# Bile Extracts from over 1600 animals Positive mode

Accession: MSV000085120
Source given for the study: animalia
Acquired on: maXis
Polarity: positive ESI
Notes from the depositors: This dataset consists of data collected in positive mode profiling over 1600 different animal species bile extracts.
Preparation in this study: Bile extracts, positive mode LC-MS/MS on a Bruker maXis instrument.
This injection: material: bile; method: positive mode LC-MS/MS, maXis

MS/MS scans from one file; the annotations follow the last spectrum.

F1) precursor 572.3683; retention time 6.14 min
104.107 : 25 <C5H14NO+>
125.001 : 6 <C2H6O4P+>
145.105 : 7
163.118 : 6
184.074 : 100
185.078 : 6
309.205 : 5 <C18H29O4+>
313.280 : 5
570.322 : 7
572.377 : 11 <precursor>
F2) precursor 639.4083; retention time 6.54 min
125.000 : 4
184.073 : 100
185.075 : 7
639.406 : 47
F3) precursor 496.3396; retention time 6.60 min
104.106 : 30 <C5H14NO+>
124.993 : 7
133.101 : 8 <C10H13+>
169.146 : 7
184.038 : 11
184.072 : 100
313.270 : 12
324.323 : 9 <C21H42NO+>
355.311 : 23
479.327 : 8
F4) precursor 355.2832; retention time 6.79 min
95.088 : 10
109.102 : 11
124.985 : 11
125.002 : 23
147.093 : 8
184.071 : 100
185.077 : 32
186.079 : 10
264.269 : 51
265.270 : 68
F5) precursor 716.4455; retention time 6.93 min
146.981 : 25 <C2H5NaO4P+>
184.075 : 100
189.097 : 6
227.130 : 8 <C12H19O4+>
533.376 : 50
534.377 : 18
542.487 : 6
657.377 : 31 <C32H59NaO10P+>
658.378 : 15 <C31H58NNaO10P+>
716.452 : 25 <precursor>
F6) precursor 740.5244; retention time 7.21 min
184.075 : 26
203.185 : 14
313.274 : 90 <C19H37O3+>
314.274 : 15
330.283 : 13 <C22H36NO+>
379.281 : 72
380.280 : 60 <C22H38NO4+>
381.283 : 12
599.500 : 100
600.500 : 51 <C38H66NO4+>
F7) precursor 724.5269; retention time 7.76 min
146.982 : 56
184.073 : 46
203.176 : 27
279.262 : 28
361.272 : 100 <C23H37O3+>
364.258 : 42 <C18H39NO4P+>
542.490 : 88
543.498 : 34
666.478 : 45
667.486 : 29
F8) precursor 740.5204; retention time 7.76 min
164.007 : 23
184.067 : 59
203.182 : 32 <C15H23+>
313.273 : 100 <C19H37O3+>
599.499 : 90
600.462 : 19
600.505 : 48
601.517 : 73
602.526 : 29
603.519 : 25
F9) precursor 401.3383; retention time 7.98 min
95.088 : 11
109.101 : 12 <C8H13+>
135.115 : 11 <C10H15+>
157.102 : 16 <C12H13+>
159.118 : 15 <C12H15+>
175.111 : 34 <C12H15O+>
253.193 : 13
365.318 : 18 <C27H41+>
383.328 : 40 <C27H43O+>
401.337 : 100 <precursor>
F10) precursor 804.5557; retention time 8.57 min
146.982 : 21
184.073 : 100
185.081 : 4
313.276 : 5 <C19H37O3+>
599.499 : 5
621.484 : 20
622.483 : 9
745.480 : 12 <C43H70O8P+>
746.476 : 5 <C42H69NO8P+>
804.549 : 11 <precursor>
F11) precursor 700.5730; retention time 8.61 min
184.074 : 100
252.267 : 9 <C17H34N+>
253.271 : 3
264.267 : 96 <C18H34N+>
265.268 : 19
282.278 : 15 <C18H36NO+>
490.498 : 4
520.506 : 8 <C34H66NO2+>
521.512 : 4
682.566 : 3
F12) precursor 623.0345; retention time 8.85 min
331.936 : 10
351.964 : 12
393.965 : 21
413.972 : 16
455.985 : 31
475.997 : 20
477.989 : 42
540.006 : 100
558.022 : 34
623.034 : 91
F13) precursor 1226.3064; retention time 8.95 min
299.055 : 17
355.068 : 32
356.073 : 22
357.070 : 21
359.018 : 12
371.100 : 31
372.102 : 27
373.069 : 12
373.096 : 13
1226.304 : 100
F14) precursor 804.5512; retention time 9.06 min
146.982 : 52 <C2H5NaO4P+>
184.074 : 100
313.276 : 9 <C19H37O3+>
599.487 : 9
600.514 : 6
621.486 : 56
622.486 : 30
745.478 : 25 <C41H71NaO8P+>
746.484 : 12
804.552 : 22 <precursor>

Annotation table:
F1 (572.3683): LPC 22:4, C30H54NO7P, [M+H]+; lysophosphatidylcholine by its class-specific fragments. The chain is known only by its carbons and double bonds.
F2 (639.4083): No confident match or formula.
F3 (496.3396): Lipid: LPC 16:0 (C24H50NO7P, [M+H]+).
F4 (355.2832): No annotation.
F5 (716.4455): The ion is C35H68NNaO10P+. This ion alone may not settle the call.
F6 (740.5244): The ion is C41H75NO8P+. Class: Glycerophospholipids.
F7 (724.5269): The ion is C41H75NO7P+.
F8 (740.5204): Lipid: PE 36:4 (C41H74NO8P, [M+H]+).
F9 (401.3383): Likely formula C27H44O2 ([M+H]+, ion C27H45O2+).
Candidates for C27H44O2 [M+H]+, with the chance of each: 7-Oxocholesterol, CC(C)CCCC(C)C1CCC2C3C(=O)C=C4CC(O)CCC4(C)C3CCC12C 0.48; CC(C)CCCC(C)C1CCC2C3CCC45OC4C(=O)CCC5(C)C3CCC12C 0.07; CC(C)CCCC(C)C1CCC2C3C(=O)C=C4CCCC(O)C4(C)C3CCC12C 0.05; Colestolone, CC(C)CCCC(C)C1CC(=O)C2=C3CCC4CC(O)CCC4(C)C3CCC21C 0.04; something else 0.36
F10 (804.5557): [M+H]+ of PC 38:7, C46H78NO8P.
F11 (700.5730): Fragments are those of a hexosylceramide. Mass fits HexCer 18:1;O2/16:0, C40H77NO8, as [M+H]+.
F12 (623.0345): Unknown.
F13 (1226.3064): Unassigned.
F14 (804.5512): The ion is C44H80NNaO8P+.
